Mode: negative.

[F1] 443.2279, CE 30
s over 40%: m/z 59.0138 [C2H3O2-]
m 10 to 40%: m/z 359.1597	84.0755	156.1594
ID: Composition C22H35O9-; not identified further. Another ion of the same compound would help confirm this. Confidence 0.90. RT = 538 s

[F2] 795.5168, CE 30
s over 40%: m/z 303.2331 [C20H31O2-]	281.2485 [C18H33O2-]
m 10 to 40%: m/z 795.5146 [precursor]	152.9964 [C3H6O5P-]
w up to 10%: m/z 304.2368	106.0266	303.0431 [C15H12O5P-]	742.8311	96.1058
ID: Level 3: PG 18:1_20:4 | C44H77O10P | [M-H]-. RT = 541 s

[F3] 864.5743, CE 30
s over 40%: m/z 303.2331 [C20H31O2-]	279.2329 [C18H31O2-]
m 10 to 40%: m/z 790.5392 [C45H77NO8P- (C3H6O2 lost)]
w up to 10%: m/z 305.2485 [C20H33O2-]	277.2174 [C18H29O2-]	304.2363	504.3095 [C25H47NO7P-]	168.0431 [C4H11NO4P-]	791.5432
ID: Fragments are those of a phosphatidylcholine. Mass fits PC 18:2_20:4, C46H80NO8P, as [M+CH3COO]-. RT = 531 s

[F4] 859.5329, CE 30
s over 40%: m/z 859.5334 [precursor]
m 10 to 40%: m/z 279.2326 [C18H31O2-]	281.2484 [C18H33O2-]	241.0115 [C6H10O8P-]	417.2419 [C21H38O6P-]	579.2956 [C27H48O11P-]	152.9959 [C3H6O5P-]
w up to 10%: m/z 297.0384 [C9H14O9P-]	223.0023	302.8130	114.1133
ID: Level 3: PI 18:1_18:2 | C45H81O13P | [M-H]-. RT = 527 s

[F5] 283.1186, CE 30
s over 40%: m/z 99.0449 [C5H7O2-]	83.0499 [C5H7O-]
ID: Composition C14H19O6-; not identified further. Confidence 0.92. RT = 530 s

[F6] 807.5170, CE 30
s over 40%: m/z 301.2171 [C20H29O2-]	295.2642 [C19H35O2-]	807.5192 [precursor]
m 10 to 40%: m/z 257.2274 [C19H29-]	152.9954 [C3H6O5P-]
w up to 10%: m/z 523.3033 [C25H48O9P-]	171.0062 [C3H8O6P-]	302.2216	505.2973	296.2677
ID: [M-H]- of PG 19:1_20:5, C45H77O10P (rule-based lipid annotation). Double-bond positions are not determined. RT = 545 s

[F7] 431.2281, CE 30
s over 40%: m/z 59.0139 [C2H3O2-]
m 10 to 40%: m/z 143.0714 [C7H11O3-]	431.2284 [precursor]	87.0088 [C3H3O3-]	99.0459 [C5H7O2-]	176.9102	292.8078	318.7153	181.9284	51.9648
ID: Composition C21H35O9-; not identified further. Confidence 0.95. RT = 531 s

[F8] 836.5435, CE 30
s over 40%: m/z 301.2173 [C20H29O2-]	267.2336 [C17H31O2-]
m 10 to 40%: m/z 776.5217 [C44H75NO8P- (C2H4O2 lost)]	325.7839	426.7038
ID: Level 3: PC 17:1_20:5 | C45H78NO8P | [M+HCOO]-. RT = 534 s

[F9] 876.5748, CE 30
s over 40%: m/z 293.2488 [C19H33O2-]	301.2181 [C20H29O2-]
m 10 to 40%: m/z 802.5370 [C46H77NO8P- (C3H6O2 lost)]	303.2344
w up to 10%: m/z 107.0681
ID: [M+CH3COO]- of PC 19:2_20:5, C47H80NO8P (rule-based lipid annotation). RT = 539 s

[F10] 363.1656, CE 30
s over 40%: m/z 59.0138 [C2H3O2-]	113.0618 [C6H9O2-]
m 10 to 40%: m/z 73.0298 [C3H5O2-]	125.8534
ID: Composition C16H27O9-; not identified further. Confidence 0.98. RT = 529 s

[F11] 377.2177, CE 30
s over 40%: m/z 59.0137 [C2H3O2-]	57.0344 [C3H5O-]	131.8716	346.0336	116.9240
ID: Composition C18H33O8-; not identified further. Confidence 0.94. RT = 549 s

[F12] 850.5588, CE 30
s over 40%: m/z 301.2173 [C20H29O2-]	267.2329 [C17H31O2-]
m 10 to 40%: m/z 776.5236 [C44H75NO8P- (C3H6O2 lost)]	257.2274 [C19H29-]	492.3094 [C24H47NO7P-]
w up to 10%: m/z 302.2208	777.5267	168.0430 [C4H11NO4P-]	268.2363
ID: Level 3: PC 17:1_20:5 | C45H78NO8P | [M+CH3COO]-. Double-bond positions are not determined. RT = 536 s

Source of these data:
Species: Caenorhabditis elegans
Mass spectrometer: Thermo Orbitrap ID-X Tribrid
Medium: NGM plates with OP50, 51 mM NaCl
Method: negative mode lipidomics, C18
Time: day 1 adult
Material: whole worms (day 1 adults)
Genotype: osm-8(dr170) mutant
Sample metadata: sample source: C.Elegans tissue
Title: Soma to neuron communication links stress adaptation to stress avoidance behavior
